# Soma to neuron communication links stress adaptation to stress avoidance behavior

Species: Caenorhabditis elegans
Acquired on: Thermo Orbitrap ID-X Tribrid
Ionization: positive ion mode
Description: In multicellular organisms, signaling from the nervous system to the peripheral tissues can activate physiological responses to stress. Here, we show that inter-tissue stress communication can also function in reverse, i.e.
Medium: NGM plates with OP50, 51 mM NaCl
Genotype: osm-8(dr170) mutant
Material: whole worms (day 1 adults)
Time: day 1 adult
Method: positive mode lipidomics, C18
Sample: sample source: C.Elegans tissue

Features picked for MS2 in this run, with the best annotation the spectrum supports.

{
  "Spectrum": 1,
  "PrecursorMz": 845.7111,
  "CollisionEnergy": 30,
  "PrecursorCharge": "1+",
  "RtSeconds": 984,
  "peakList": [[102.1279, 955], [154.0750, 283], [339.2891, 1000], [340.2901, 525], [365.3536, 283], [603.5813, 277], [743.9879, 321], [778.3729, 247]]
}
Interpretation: No confident match or formula.

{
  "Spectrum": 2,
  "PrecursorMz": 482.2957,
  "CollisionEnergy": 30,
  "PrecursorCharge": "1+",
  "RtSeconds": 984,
  "peakList": [[89.0593, 1000, "C4H9O2+"], [133.0859, 794, "C6H13O3+"], [169.8535, 155], [177.1120, 209, "C8H17O4+"], [227.0027, 132, "C5H7O10+"], [283.1750, 332, "C12H27O7+ (C10H17NO3 lost)"], [285.7794, 134], [292.3217, 134], [305.6945, 133], [398.2921, 129]]
}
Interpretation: The ion is C22H44NO10+.

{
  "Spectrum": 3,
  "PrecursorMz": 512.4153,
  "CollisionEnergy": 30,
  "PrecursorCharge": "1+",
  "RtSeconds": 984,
  "peakList": [[89.0598, 848, "C4H9O2+"], [133.0863, 1000, "C6H13O3+"], [145.0230, 294], [256.2636, 302, "C16H34NO+"], [327.2021, 433], [408.6836, 238]]
}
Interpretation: The ion is C26H58NO8+. Class: Organooxygen compounds.

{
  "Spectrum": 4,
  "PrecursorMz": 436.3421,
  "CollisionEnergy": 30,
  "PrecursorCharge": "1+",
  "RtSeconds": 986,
  "peakList": [[57.0697, 85, "C4H9+"], [59.0489, 20], [59.0602, 53], [71.0854, 151, "C5H11+"], [74.0964, 50], [88.1116, 41], [97.0645, 36], [99.0436, 41, "C5H7O2+"], [113.0595, 23], [115.0749, 22], [123.0799, 27], [149.0231, 1000, "C8H5O3+"], [167.0337, 227, "C8H7O4+"]]
}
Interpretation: C26H46NO4+; most likely C26H42O4 as [M+NH4]+. No structure assigned. Class: Benzene and substituted derivatives.

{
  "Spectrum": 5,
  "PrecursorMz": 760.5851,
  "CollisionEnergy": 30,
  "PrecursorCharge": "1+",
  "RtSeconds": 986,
  "peakList": [[89.0597, 104], [95.0854, 97, "C7H11+"], [97.1015, 96, "C7H13+"], [123.1168, 56, "C9H15+"], [133.0865, 67], [184.0735, 82, "C5H15NO4P+"], [188.8299, 48], [194.0168, 49], [494.3441, 53], [519.7315, 51], [619.5663, 1000, "C40H75O4+ (C2H8NO4P lost)"], [620.5807, 109], [717.6832, 47]]
}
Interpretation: The ion is C42H83NO8P+. Class: Glycerophospholipids.

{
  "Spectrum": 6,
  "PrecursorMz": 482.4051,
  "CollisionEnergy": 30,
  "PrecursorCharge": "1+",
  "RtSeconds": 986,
  "peakList": [[88.1115, 297], [89.0593, 1000], [102.1276, 202], [108.9230, 179], [133.0858, 930], [149.0966, 264, "C10H13O+"], [177.1127, 249], [205.7718, 204], [219.8940, 223], [251.1621, 174], [283.1750, 584, "C12H27O7+ (C13H29N lost)"]]
}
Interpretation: The ion is C25H56NO7+. Class: Organooxygen compounds.

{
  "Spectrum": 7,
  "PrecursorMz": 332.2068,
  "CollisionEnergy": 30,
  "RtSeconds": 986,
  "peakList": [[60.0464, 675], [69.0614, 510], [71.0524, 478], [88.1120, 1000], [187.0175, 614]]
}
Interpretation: Not annotated.

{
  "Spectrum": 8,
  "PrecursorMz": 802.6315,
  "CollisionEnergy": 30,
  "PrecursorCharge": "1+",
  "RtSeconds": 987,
  "peakList": [[86.0963, 25], [184.0733, 1000, "C5H15NO4P+"], [802.6329, 21, "precursor"]]
}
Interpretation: Lipid PC 37:1 (C45H88NO8P, [M+H]+); chains and positions are not fixed.

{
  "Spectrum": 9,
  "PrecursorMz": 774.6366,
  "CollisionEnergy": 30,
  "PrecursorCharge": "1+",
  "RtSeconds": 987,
  "peakList": [[86.0963, 25], [184.0732, 1000, "C5H15NO4P+"]]
}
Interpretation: [M+H]+ of PC O-36:1, C44H88NO7P (rule-based lipid annotation).

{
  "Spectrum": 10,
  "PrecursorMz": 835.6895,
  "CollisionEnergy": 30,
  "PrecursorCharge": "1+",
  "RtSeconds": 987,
  "peakList": [[184.0732, 1000, "C5H15NO4P+"]]
}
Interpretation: The ion is C46H96N2O8P+. Class: Glycerophospholipids.

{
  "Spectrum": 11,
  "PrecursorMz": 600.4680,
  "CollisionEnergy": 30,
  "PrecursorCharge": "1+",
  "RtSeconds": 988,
  "peakList": [[88.1119, 335], [89.0594, 672, "C4H9O2+"], [126.0193, 176], [133.0853, 1000, "C6H13O3+"]]
}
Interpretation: The ion is C30H66NO10+. Class: Organooxygen compounds.

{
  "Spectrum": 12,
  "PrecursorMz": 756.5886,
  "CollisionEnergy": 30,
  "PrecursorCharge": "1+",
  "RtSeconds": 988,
  "peakList": [[81.0699, 60, "C6H9+"], [83.0855, 53, "C6H11+"], [95.0854, 60, "C7H11+"], [97.1013, 46, "C7H13+"], [107.0854, 20], [109.1013, 43, "C8H13+"], [111.1169, 27], [121.1014, 38], [123.1170, 23], [135.1159, 47, "C10H15+"], [149.1328, 22], [265.2534, 34], [320.3308, 65, "C22H42N+"], [333.3151, 20], [339.2892, 1000, "C21H39O3+"], [340.2943, 52], [367.3197, 28], [418.3076, 191, "C22H45NO4P+"], [615.5692, 21]]
}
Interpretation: Lipid PE O-38:3 (C43H82NO7P, [M+H]+); chains and positions are not fixed.

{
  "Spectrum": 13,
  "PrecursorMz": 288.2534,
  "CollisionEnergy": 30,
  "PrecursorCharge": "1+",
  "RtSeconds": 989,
  "peakList": [[88.0757, 420, "C4H10NO+"], [106.0862, 1000, "C4H12NO2+ (C12H22O lost)"], [134.0198, 106], [202.8922, 127], [227.2011, 208, "C14H27O2+ (C2H7NO lost)"], [276.0815, 114]]
}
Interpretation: [M+H]+ of C16H33NO3: Lauryl diethanolamide, CCCCCCCCCCCC(=O)N(CCO)CCO, or an isomer much like it. Class: Fatty Acyls.
Possible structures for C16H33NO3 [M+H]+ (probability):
Lauryl diethanolamide, CCCCCCCCCCCC(=O)N(CCO)CCO: 16%
other: 84%

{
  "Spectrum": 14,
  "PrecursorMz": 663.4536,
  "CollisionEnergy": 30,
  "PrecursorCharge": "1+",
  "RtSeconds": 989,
  "peakList": [[383.1369, 26], [439.2033, 233, "C26H32O4P+"], [495.2660, 1000, "C30H40O4P+ (C12H24 lost)"], [496.2684, 49], [551.3286, 578, "C34H48O4P+ (C8H16 lost)"], [552.3309, 39], [607.3887, 243, "C38H56O4P+ (C4H8 lost)"], [607.8538, 21], [608.3926, 23], [663.4597, 49, "precursor"]]
}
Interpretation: [M+H]+ of Tris(2,4-di-tert-butylphenyl)phosphate (C42H63O4P); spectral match. CC(C)(C)c1ccc(OP(=O)(Oc2ccc(C(C)(C)C)cc2C(C)(C)C)Oc2ccc(C(C)(C)C)cc2C(C)(C)C)c(C(C)(C)C)c1 Regioisomers cannot be ruled out by MS2. Belongs to Organic acids and derivatives / Organic phosphoric acids and derivatives.

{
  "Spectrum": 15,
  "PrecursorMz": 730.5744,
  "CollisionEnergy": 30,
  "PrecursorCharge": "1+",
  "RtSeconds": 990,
  "peakList": [[81.0698, 44, "C6H9+"], [83.0854, 43, "C6H11+"], [95.0853, 60, "C7H11+"], [97.0647, 23], [97.1010, 49, "C7H13+"], [109.1009, 47, "C8H13+"], [111.1167, 22], [121.1010, 42, "C9H13+"], [135.1167, 42, "C10H15+"], [149.1324, 26], [247.2411, 22], [265.2522, 38], [294.3154, 78, "C20H40N+"], [307.2988, 46, "C21H39O+"], [339.2890, 1000, "C21H39O3+"], [340.2928, 69], [392.2923, 200, "C20H43NO4P+"]]
}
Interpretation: The ion is C41H81NO7P+. Class: Glycerophospholipids.

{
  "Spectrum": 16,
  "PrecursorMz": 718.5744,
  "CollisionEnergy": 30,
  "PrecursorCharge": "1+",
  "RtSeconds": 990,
  "peakList": [[85.1011, 410, "C6H13+"], [95.0853, 29], [97.1009, 29], [99.1165, 53, "C7H15+"], [113.1323, 39], [127.1475, 22], [141.1635, 21], [251.2362, 25], [294.2791, 91, "C19H36NO+"], [577.5551, 1000, "C38H73O3+ (C2H8NO4P lost)"], [578.5590, 108]]
}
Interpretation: The ion is C40H81NO7P+. Class: Glycerophospholipids.

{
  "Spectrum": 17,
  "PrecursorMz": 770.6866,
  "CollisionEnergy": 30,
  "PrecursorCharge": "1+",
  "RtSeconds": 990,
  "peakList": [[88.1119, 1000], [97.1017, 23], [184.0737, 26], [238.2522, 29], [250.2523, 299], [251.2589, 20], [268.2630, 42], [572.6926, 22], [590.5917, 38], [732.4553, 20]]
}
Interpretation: Not annotated.

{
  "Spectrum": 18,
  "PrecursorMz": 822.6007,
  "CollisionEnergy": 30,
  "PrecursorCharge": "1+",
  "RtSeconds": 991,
  "peakList": [[93.0699, 85, "C7H9+"], [93.1281, 84], [95.0854, 180, "C7H11+"], [109.1009, 153, "C8H13+"], [176.7951, 94], [323.7177, 94], [397.3675, 470, "C25H49O3+"], [398.3715, 346], [681.5784, 176], [682.5875, 1000, "C41H81NO4P+ (C6H4O4 lost)"], [683.5865, 147]]
}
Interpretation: Lipid PE 42:5 (C47H84NO8P, [M+H]+); chains and positions are not fixed.

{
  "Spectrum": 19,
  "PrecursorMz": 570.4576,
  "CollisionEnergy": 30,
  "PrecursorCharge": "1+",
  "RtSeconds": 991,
  "peakList": [[89.0594, 938, "C4H9O2+"], [133.0859, 1000, "C6H13O3+"], [177.1122, 223, "C8H17O4+"], [218.2242, 144], [371.2252, 217], [388.2305, 126], [562.3143, 147]]
}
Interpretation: C29H64NO9+; most likely C29H60O9 as [M+NH4]+. No structure assigned. Class: Organooxygen compounds.
Possible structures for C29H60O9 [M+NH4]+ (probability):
CCCCCCCCCCCC(C)OCCOCCOCCOCCOCCOCCOCCOCCO: 26%
CCCCCCCCCCCCCOCCOCCOCCOCCOCCOCCOCCOCCO: 14%
CCCCCCCCCCC(CC)OCCOCCOCCOCCOCCOCCOCCOCCO (in silico): 4%
CCCCCCC(CCCCCC)OCCOCCOCCOCCOCCOCCOCCOCCO (in silico): 3%
other: 53%

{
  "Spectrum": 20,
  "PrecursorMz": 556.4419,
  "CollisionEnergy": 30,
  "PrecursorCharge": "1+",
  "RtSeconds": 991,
  "peakList": [[88.1118, 297], [89.0595, 1000, "C4H9O2+"], [133.0862, 910, "C6H13O3+"], [177.1126, 281, "C8H17O4+"], [179.9398, 212], [253.0830, 182], [296.0212, 182], [341.9535, 187], [389.1320, 230], [397.7333, 195]]
}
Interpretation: The ion is C28H62NO9+.
